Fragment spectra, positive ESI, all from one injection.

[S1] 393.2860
209.1284 86 <C11H17N2O2+ (loss of C10H20N2O)>, 275.1756 44 <C16H23N2O2+ (loss of C5H14N2O)>, 292.2020 121 <C16H26N3O2+ (loss of C5H11NO)>, 293.1860 99 <C16H25N2O3+ (loss of C5H12N2)>, 302.1871 154 <C19H26O3+•>,
376.2591 1000 <C21H34N3O3+ (loss of NH3)>, 377.2628 208
What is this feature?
Ion C21H37N4O3+, likely [M+NH4]+ of C21H33N3O3; structure open. (p = 0.90). Elutes at 9.0 min.
Structure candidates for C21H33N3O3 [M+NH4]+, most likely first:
- CC(C)(C)C(=O)Nc1cc(NC(=O)C(C)(C)C)cc(NC(=O)C(C)(C)C)c1 52%
- N-[3,5-bis(2-methylbutanoylamino)phenyl]-2-methylbutanamide, CCC(C)C(=O)Nc1cc(NC(=O)C(C)CC)cc(NC(=O)C(C)CC)c1 5%
- something else 43%

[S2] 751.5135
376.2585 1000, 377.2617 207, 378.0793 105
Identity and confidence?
Unassigned. Elutes at 9.1 min.

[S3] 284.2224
79.0549 53 <C6H7+>, 81.0702 42 <C6H9+>, 97.0651 214 <C6H9O+ (loss of C10H21NO2)>, 107.0859 39, 113.0599 119 <C6H9O2+ (loss of C10H21NO)>,
125.0600 1000 <C7H9O2+ (loss of C9H21NO)>, 126.0637 59, 184.0762 73, 223.1691 633 <C14H23O2+ (loss of C2H7NO)>, 224.1731 75,
266.2112 55 <C16H28NO2+ (loss of H2O)>, 282.1853 92
Which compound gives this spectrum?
Best ion formula, uncertain: C16H30NO3+. (p = 0.50). Elutes at 9.1 min.

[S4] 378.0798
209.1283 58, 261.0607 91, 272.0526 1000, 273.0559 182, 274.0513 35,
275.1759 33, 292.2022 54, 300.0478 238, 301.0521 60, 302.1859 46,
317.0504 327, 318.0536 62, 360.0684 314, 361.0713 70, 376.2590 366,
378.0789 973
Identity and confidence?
No annotation. Elutes at 9.2 min.

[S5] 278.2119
110.0601 1000 <C6H8NO+ (loss of C11H20O)>, 111.0635 75, 138.0547 44 <C7H8NO2+ (loss of C10H20)>, 278.2109 851 <precursor>
Annotation?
Ion formula C17H28NO2+; adduct and structure open. (p = 0.99). Elutes at 9.2 min.
Structure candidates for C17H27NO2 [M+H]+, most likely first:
- N-(4-hydroxyphenyl)undecanamide, CCCCCCCCCCC(=O)Nc1ccc(O)cc1 10%
- something else 90%

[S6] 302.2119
91.0551 27 <C7H7+>, 117.0701 114 <C9H9+ (loss of C10H19NO2)>, 157.0893 31 <C11H11N+•>, 158.0962 120 <C11H12N+ (loss of C8H16O2)>, 172.0763 36 <C11H10NO+ (loss of C8H18O)>,
184.0754 27, 186.0913 184 <C12H12NO+ (loss of C7H16O)>, 198.0907 31, 199.0988 50 <C13H13NO+•>, 242.1901 58 <C17H24N+ (loss of C2H4O2)>,
256.2039 25, 260.2017 32 <C17H26NO+ (loss of C2H2O)>, 266.1908 37 <C19H24N+ (loss of 2 H2O)>, 282.1847 54, 284.2006 119 <C19H26NO+ (loss of H2O)>,
285.2038 26, 300.1968 37, 302.2111 1000 <precursor>
Identity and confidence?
Ion C19H28NO2+, likely [M+H]+ of C19H27NO2; structure open. (p = 0.94). Elutes at 9.2 min.

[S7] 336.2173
91.0537 47 <C7H7+ benzyl/tropylium>, 95.0859 49 <C7H11+>, 107.0494 48, 119.0495 114 <C8H7O+>, 123.0445 194 <C7H7O2+>,
136.0758 891 <C8H10NO+ tyrosine immonium>, 137.0787 88, 147.0445 95 <C9H7O2+ (loss of C10H23NO2)>, 165.0543 289 <C9H9O3+ (*C(Cc1ccc(O)cc1)C(=O)O)>, 182.0807 1000 <C9H12NO3+ (*NC(Cc1ccc(O)cc1)C(=O)O)>,
183.0842 67, 250.2170 57
What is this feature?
Putatively C10:0 N-Acyl Tyrosine (C19H29NO4, [M+H]+): CCCCCCCCCC(=O)NC(Cc1ccc(O)cc1)C(=O)O. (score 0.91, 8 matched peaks). Elutes at 9.2 min.

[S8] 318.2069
144.0809 91 <C10H10N+ (loss of C9H18O3)>, 158.0602 34 <C10H8NO+ (loss of C9H20O2)>, 160.0755 36 <C10H10NO+ (loss of C9H18O2)>, 172.0759 84 <C11H10NO+ (loss of C8H18O2)>, 173.0832 324 <C11H11NO+•>,
174.0898 83, 176.0703 46 <C10H10NO2+ (loss of C9H18O)>, 184.0754 203, 186.0913 49 <C12H12NO+ (loss of C7H16O2)>, 190.0859 66 <C11H12NO2+ (loss of C8H16O)>,
198.0911 95, 202.0855 47 <C12H12NO2+ (loss of C7H16O)>, 212.1067 118, 298.1798 43, 300.1951 511 <C19H26NO2+ (loss of H2O)>,
301.1994 91, 316.1906 57, 318.2056 1000 <precursor>
Identity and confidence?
The ion is best explained as C19H28NO3+. Elutes at 9.3 min.

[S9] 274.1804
130.0652 56 <C9H8N+ (loss of C8H16O2)>, 144.0809 66 <C10H10N+ (loss of C7H14O2)>, 145.0870 21, 158.0596 34 <C10H8NO+ (loss of C7H16O)>, 172.0756 65 <C11H10NO+ (loss of C6H14O)>,
173.0833 546 <C11H11NO+•>, 174.0866 69, 176.0705 82 <C10H10NO2+ (loss of C7H14)>, 186.0911 115 <C12H12NO+ (loss of C5H12O)>, 187.0970 32,
200.1070 186 <C13H14NO+ (loss of C4H10O)>, 201.1104 27, 228.1379 22 <C15H18NO+ (loss of C2H6O)>, 274.1796 1000 <precursor>
Identity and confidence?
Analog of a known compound (CCCCCCCCCc1c(C)c(O)c2ccccc2[n+]1[O-]); mass difference -28.0313, -C2H4. Ion C17H24NO2+, neutral C17H23NO2. The link is tentative. Elutes at 9.3 min.

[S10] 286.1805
130.0654 32 <C9H8N+ (loss of C9H16O2)>, 132.0443 21 <C8H6NO+ (loss of C10H18O)>, 144.0444 25 <C9H6NO+ (loss of C9H18O)>, 144.0809 28 <C10H10N+ (loss of C8H14O2)>, 158.0601 78 <C10H8NO+ (loss of C8H16O)>,
159.0674 94 <C10H9NO+•>, 160.0749 36 <C10H10NO+ (loss of C8H14O)>, 162.0550 24 <C9H8NO2+ (loss of C9H16)>, 172.0757 92 <C11H10NO+ (loss of C7H14O)>, 173.0831 72 <C11H11NO+•>,
175.0629 36 <C10H9NO2+•>, 176.0698 21 <C10H10NO2+ (*c1c(C)c(O)c2ccccc2[n+]1[O-])>, 184.0757 91 <C12H10NO+ (loss of C6H14O)>, 186.0912 22 <C12H12NO+ (loss of C6H12O)>, 198.0912 103 <C13H12NO+ (loss of C5H12O)>,
199.0964 22, 212.1071 48 <C14H14NO+ (loss of C4H10O)>, 286.1798 1000 <precursor>
What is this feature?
Level 2: C18H23NO2 | [M+H]+ | CCCCCC=CCc1c(C)c(O)c2ccccc2[n+]1[O-] A positional isomer or stereoisomer could give the same spectrum. Elutes at 9.6 min.

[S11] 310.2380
93.0703 48 <C7H9+>, 108.0815 53 <C7H10N+>, 120.0813 103 <C8H10N+ (loss of C10H22O3)>, 124.0759 92 <C7H10NO+ (loss of C11H22O2)>, 136.0760 68 <C8H10NO+ (loss of C10H22O2)>,
137.0832 54, 138.0916 215 <C8H12NO+ (loss of C10H20O2)>, 150.0919 51 <C9H12NO+ (loss of C9H20O2)>, 151.0994 68, 194.1911 51 <C13H24N+ (loss of C5H8O3)>,
204.1752 253 <C14H22N+ (loss of C4H10O3)>, 222.1859 50 <C14H24NO+ (loss of C4H8O2)>, 236.2010 974 <C15H26NO+ (loss of C3H6O2)>, 237.2044 148, 260.2012 78 <C17H26NO+ (loss of CH6O2)>,
292.2274 454 <C18H30NO2+ (loss of H2O)>, 293.2311 85, 310.2381 1000 <precursor>
What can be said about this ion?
Ion formula C18H32NO3+; adduct and structure open. (p = 0.99). Elutes at 9.7 min.

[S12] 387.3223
70.0655 411 <C4H8N+>, 83.0856 32, 97.0762 39, 97.1017 37, 113.0712 39,
115.0869 1000 <C5H11N2O+>, 116.0709 314 <C5H10NO2+>, 116.0895 50, 133.0978 59 <C5H13N2O2+>, 141.0663 35,
351.3011 129 <C21H39N2O2+ (loss of 2 H2O)>, 352.3002 37, 369.3113 389 <C21H41N2O3+ (loss of H2O)>, 370.3138 99, 387.3219 816 <precursor>
Identity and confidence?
Ion formula C21H43N2O4+; adduct and structure open. Class: Carboxylic acids and derivatives. (p = 1.00). Elutes at 9.7 min.

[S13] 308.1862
92.0493 34, 93.0701 32, 120.0443 1000 <C7H6NO+ (loss of C10H20O3)>, 121.0479 71, 135.1166 53 <C10H15+ (loss of C7H11NO4)>,
138.0550 344 <C7H8NO2+ (loss of C10H18O2)>, 153.1275 41 <C10H17O+ (loss of C7H9NO3)>, 166.0502 43 <C8H8NO3+ (loss of C9H18O)>, 236.2006 136 <C15H26NO+ (loss of C2O3)>, 290.1746 48 <C17H24NO3+ (loss of H2O)>,
292.2271 60, 308.1858 35 <precursor>
What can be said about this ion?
Ion C17H26NO4+, likely [M+H]+ of C17H25NO4; structure open. (p = 0.99). Elutes at 9.9 min.
Structure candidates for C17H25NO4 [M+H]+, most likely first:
- O=C(CCCCCCCCCO)Nc1ccccc1C(=O)O (in silico) 15%
- something else 85%

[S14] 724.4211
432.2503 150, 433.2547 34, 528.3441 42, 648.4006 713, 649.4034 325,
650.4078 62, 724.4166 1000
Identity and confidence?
No confident match or formula. Elutes at 9.9 min.

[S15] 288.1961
144.0437 34 <C9H6NO+ (loss of C9H20O)>, 158.0594 45 <C10H8NO+ (loss of C8H18O)>, 159.0673 446 <C10H9NO+•>, 160.0715 47, 162.0548 85 <C9H8NO2+ (loss of C9H18)>,
172.0754 128 <C11H10NO+ (loss of C7H16O)>, 173.0803 38, 175.0613 39, 186.0910 84 <C12H12NO+ (loss of C6H14O)>, 286.1788 199,
288.1950 1000 <precursor>
Which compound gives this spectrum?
Ion formula C18H26NO2+; adduct and structure open. Class: Quinolines and derivatives. (p = 1.00). Elutes at 10.0 min.

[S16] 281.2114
79.0539 38 <C6H7+>, 83.0857 105 <C6H11+ (loss of C11H18O3)>, 93.0700 35 <C7H9+ (loss of C10H20O3)>, 95.0494 106 <C6H7O+ (loss of C11H22O2)>, 97.1013 72 <C7H13+ (loss of C10H16O3)>,
99.0442 134 <C5H7O2+ (loss of C12H22O)>, 105.0698 54 <C8H9+ (loss of C9H20O3)>, 123.0440 141 <C7H7O2+ (loss of C10H22O)>, 147.0803 32 <C10H11O+ (loss of C7H18O2)>, 165.0915 68 <C10H13O2+ (loss of C7H16O)>,
167.1427 301 <C11H19O+ (loss of C6H10O2)>, 168.1459 41, 183.1010 51 <C10H15O3+ (loss of C7H14)>, 184.2059 51, 235.2051 187 <C16H27O+ (loss of CH2O2)>,
263.2003 205 <C17H27O2+ (loss of H2O)>, 264.2039 33, 281.2105 1000 <precursor>
Identity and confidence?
Ion formula C17H29O3+; adduct and structure open. (p = 0.97). Elutes at 10.1 min.

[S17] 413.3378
70.0655 422 <C4H8N+>, 97.0770 45 <C5H9N2+>, 113.0709 60, 115.0869 1000 <C5H11N2O+>, 116.0710 321 <C5H10NO2+>,
119.0859 132 <C9H11+>, 120.0446 50, 133.0979 61 <C5H13N2O2+>, 141.0660 45, 143.0341 125,
167.1426 46 <C11H19O+>, 225.1306 66, 296.2011 47, 377.3165 89 <C23H41N2O2+ (loss of 2 H2O)>, 395.1531 55,
395.3276 308 <C23H43N2O3+ (loss of H2O)>, 396.3306 79, 413.3372 842 <precursor>
What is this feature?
Level 3: related to FA 16:1 amide of ornithine, with +C2H4O (+44.0262 Da). So [M+H]+ of C23H44N2O4. Treat the relationship as a lead only. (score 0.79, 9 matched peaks). Elutes at 10.1 min.

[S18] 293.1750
71.0133 45 <C3H3O2+>, 81.0702 32, 83.0129 293 <C4H3O2+>, 95.0856 34, 97.0288 35,
97.0652 46 <C6H9O+ (loss of C11H16O3)>, 125.0233 1000 <C6H5O3+ (loss of C11H20O)>, 125.0593 59 <C7H9O2+ (loss of C10H16O2)>, 126.0269 60, 149.0599 35,
151.1477 53 <C11H19+ (loss of C6H6O4)>, 153.0178 256 <C7H5O4+ (loss of C10H20)>, 195.0650 49 <C10H11O4+ (loss of C7H14)>, 275.1645 62 <C17H23O3+ (loss of H2O)>, 291.1921 42,
293.1747 310 <precursor>
What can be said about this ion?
Ion formula C17H25O4+; adduct and structure open. (p = 0.99). Elutes at 10.2 min.

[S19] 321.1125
207.0806 145 <C15H11O+ (loss of C5H6O3)>, 218.0717 78, 235.0744 105, 245.0600 47 <C17H9O2+ (loss of C3H8O2)>, 246.0667 150 <C17H10O2+•>,
258.0672 1000 <C18H10O2+•>, 259.0711 191, 263.0708 117 <C17H11O3+ (loss of C3H6O)>, 273.0540 87, 274.0620 635 <C18H10O3+•>,
275.0658 130, 278.0931 146, 289.0851 958 <C19H13O3+ (loss of CH4O)>, 290.0889 194, 293.1167 214,
306.0882 100 <C19H14O4+•>, 319.1874 80, 321.1113 180 <precursor>
Annotation?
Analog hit: Terphenyllin | COc1cc(-c2ccc(O)cc2)c(OC)c(O)c1-c1ccc(O)cc1 | [M+H]+ | delta -18.0106 | -H2O. Ion formula C20H17O4+. The link is tentative. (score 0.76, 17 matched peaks). Elutes at 10.3 min.

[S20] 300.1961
118.0651 23 <C8H8N+ (loss of C11H18O2)>, 130.0650 38 <C9H8N+ (loss of C10H18O2)>, 144.0805 62 <C10H10N+ (loss of C9H16O2)>, 158.0598 25 <C10H8NO+ (loss of C9H18O)>, 160.0753 24 <C10H10NO+ (loss of C9H16O)>,
172.0752 113 <C11H10NO+ (loss of C8H16O)>, 173.0827 132 <C11H11NO+•>, 174.0896 43, 176.0704 29 <C10H10NO2+ (*c1c(C)c(O)c2ccccc2[n+]1[O-])>, 184.0753 60 <C12H10NO+ (loss of C7H16O)>,
186.0908 38 <C12H12NO+ (loss of C7H14O)>, 189.0776 17 <C11H11NO2+•>, 198.0908 107 <C13H12NO+ (loss of C6H14O)>, 199.0957 24, 202.0856 19 <C12H12NO2+ (loss of C7H14)>,
212.1064 56 <C14H14NO+ (loss of C5H12O)>, 226.1223 27 <C15H16NO+ (loss of C4H10O)>, 300.1949 1000 <precursor>
Annotation?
C19H25NO2, [M+H]+, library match (level 2). SMILES CCCCCCC=CCc1c(C)c(O)c2ccccc2[n+]1[O-]. Elutes at 10.3 min.

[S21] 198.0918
154.0652 118 <C11H8N+ (loss of C2H4O)>, 155.0729 69 <C11H9N+•>, 170.0969 50 <C12H12N+ (loss of CO)>, 183.0683 393 <C12H9NO+•>, 184.0714 53,
196.0751 119, 198.0909 1000 <precursor>
What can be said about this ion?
Ion formula C13H12NO+; adduct and structure open. (p = 1.00). Elutes at 10.4 min.

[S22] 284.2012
144.0807 66 <C10H10N+ (loss of C9H16O)>, 145.0866 16, 172.0756 31 <C11H10NO+ (loss of C8H16)>, 173.0835 458 <C11H11NO+•>, 174.0878 80,
184.0755 89 <C12H10NO+ (loss of C7H16)>, 185.0802 14, 186.0910 73 <C12H12NO+ (loss of C7H14)>, 187.0978 28, 198.0912 71 <C13H12NO+ (loss of C6H14)>,
199.0969 24, 200.1063 28 <C13H14NO+ (loss of C6H12)>, 212.1068 25 <C14H14NO+ (loss of C5H12)>, 284.2006 1000 <precursor>
Which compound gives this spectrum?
Ion formula C19H26NO+; adduct and structure open. Class: Quinolines and derivatives. (p = 1.00). Elutes at 10.4 min.

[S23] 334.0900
302.0635 35 <C19H12NOS+ (loss of CH4O)>, 318.0583 685 <C19H12NO2S+ (loss of CH4)>, 319.0650 547 <C19H13NO2S+•>, 320.0674 116, 321.0644 23,
334.0895 1000 <precursor>
Annotation?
Ion C20H16NO2S+, likely [M+H]+ of C20H15NO2S; structure open. (p = 0.97). Elutes at 10.6 min.

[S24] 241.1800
69.0339 35, 79.0545 75 <C6H7+ (loss of C8H18O3)>, 81.0702 42 <C6H9+ (loss of C8H16O3)>, 97.0652 325 <C6H9O+ (loss of C8H16O2)>, 99.0444 30,
113.0601 158 <C6H9O2+ (loss of C8H16O)>, 125.0599 1000 <C7H9O2+ (loss of C7H16O)>, 126.0635 71, 163.1486 31, 223.1693 171 <C14H23O2+ (loss of H2O)>
What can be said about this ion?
Ion formula C14H25O3+; adduct and structure open. (p = 1.00). Elutes at 10.7 min.

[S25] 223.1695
69.0342 42 <C4H5O+ (loss of C10H18O)>, 79.0546 72 <C6H7+ (loss of C8H16O2)>, 93.0703 52 <C7H9+ (loss of C7H14O2)>, 97.0651 265 <C6H9O+ (loss of C8H14O)>, 107.0859 59 <C8H11+ (loss of C6H12O2)>,
113.0599 138 <C6H9O2+ (loss of C8H14)>, 125.0599 1000 <C7H9O2+ (loss of C7H14)>, 126.0635 78, 163.1480 65 <C12H19+ (loss of C2H4O2)>, 223.1688 85 <precursor>
Best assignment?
Ion formula C14H23O2+; adduct and structure open. (p = 1.00). Elutes at 10.7 min.

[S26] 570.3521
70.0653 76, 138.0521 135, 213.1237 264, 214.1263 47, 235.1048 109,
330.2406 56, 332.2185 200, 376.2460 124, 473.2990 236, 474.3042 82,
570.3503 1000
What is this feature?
Not annotated. Elutes at 10.8 min.

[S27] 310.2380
69.0700 32, 79.0551 33, 88.0761 48 <C4H10NO+>, 97.0647 197 <C6H9O+>, 99.0442 39,
107.0855 33, 113.0601 143 <C6H9O2+ (loss of C12H23NO)>, 125.0598 1000 <C7H9O2+ (loss of C11H23NO)>, 126.0636 74, 223.1690 784 <C14H23O2+ (loss of C4H9NO)>,
224.1733 104, 308.2217 81, 310.2378 122 <precursor>
Which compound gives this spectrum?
Ion formula C18H32NO3+; adduct and structure open. (p = 0.93). Elutes at 10.8 min.

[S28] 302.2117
81.0706 15, 120.0449 69 <C7H6NO+ (loss of C12H22O)>, 130.0653 33 <C9H8N+ (loss of C10H20O2)>, 144.0815 35 <C10H10N+ (loss of C9H18O2)>, 158.0614 24,
172.0765 44 <C11H10NO+ (loss of C8H18O)>, 173.0841 436 <C11H11NO+•>, 174.0877 55, 176.0715 73 <C10H10NO2+ (*c1c(C)c(O)c2ccccc2[n+]1[O-])>, 186.0917 82 <C12H12NO+ (loss of C7H16O)>,
187.0982 24, 200.1077 105 <C13H14NO+ (loss of C6H14O)>, 228.1391 14 <C15H18NO+ (loss of C4H10O)>, 300.1967 88, 302.2119 1000 <precursor>
What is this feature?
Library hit: CCCCCCCCCc1c(C)c(O)c2ccccc2[n+]1[O-]; C19H27NO2; [M+H]+. Elutes at 10.9 min.

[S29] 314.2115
97.0649 58 <C6H9O+>, 113.0598 46 <C6H9O2+>, 125.0596 268 <C7H9O2+ (loss of C13H19N)>, 130.0650 41 <C9H8N+ (loss of C11H20O2)>, 144.0805 71 <C10H10N+ (loss of C10H18O2)>,
158.0600 35 <C10H8NO+ (loss of C10H20O)>, 160.0753 35 <C10H10NO+ (loss of C10H18O)>, 172.0756 143 <C11H10NO+ (loss of C9H18O)>, 173.0829 170 <C11H11NO+•>, 174.0904 53 <C11H12NO+ (loss of C9H16O)>,
176.0701 40 <C10H10NO2+ (loss of C10H18)>, 184.0752 63 <C12H10NO+ (loss of C8H18O)>, 186.0910 54 <C12H12NO+ (loss of C8H16O)>, 198.0908 138 <C13H12NO+ (loss of C7H16O)>, 212.1068 64 <C14H14NO+ (loss of C6H14O)>,
223.1688 99 <C14H23O2+ (loss of C6H5N)>, 226.1219 30 <C15H16NO+ (loss of C5H12O)>, 314.2108 1000 <precursor>
What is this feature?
Ion C20H28NO2+, likely [M+H]+ of C20H27NO2; structure open. Class: Quinolines and derivatives. (p = 0.97). Elutes at 11.2 min.
Structure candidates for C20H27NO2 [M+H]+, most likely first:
- 2-((Z)-undec-4'-enyl)-4-hydroxyquinoline N-oxide, CCCCCCC=CCCCc1cc(O)c2ccccc2[n+]1[O-] 9%
- 1-methoxy-3-methyl-2-[(E)-non-2-enyl]quinolin-4-one, CCCCCCC=CCc1c(C)c(=O)c2ccccc2n1OC 7%
- CCCCCCCC=CCc1c(C)c(O)c2ccccc2[n+]1[O-] (in silico) 5%
- something else 79%

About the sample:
Organism or sample type: Burkholderia
Acquired on: impact
Strain: Burkholderia multivorans CF-1
Medium: LB
Extract: solid-phase extraction
Time: 48 h
Study: Burkholderia trimethoprim LB
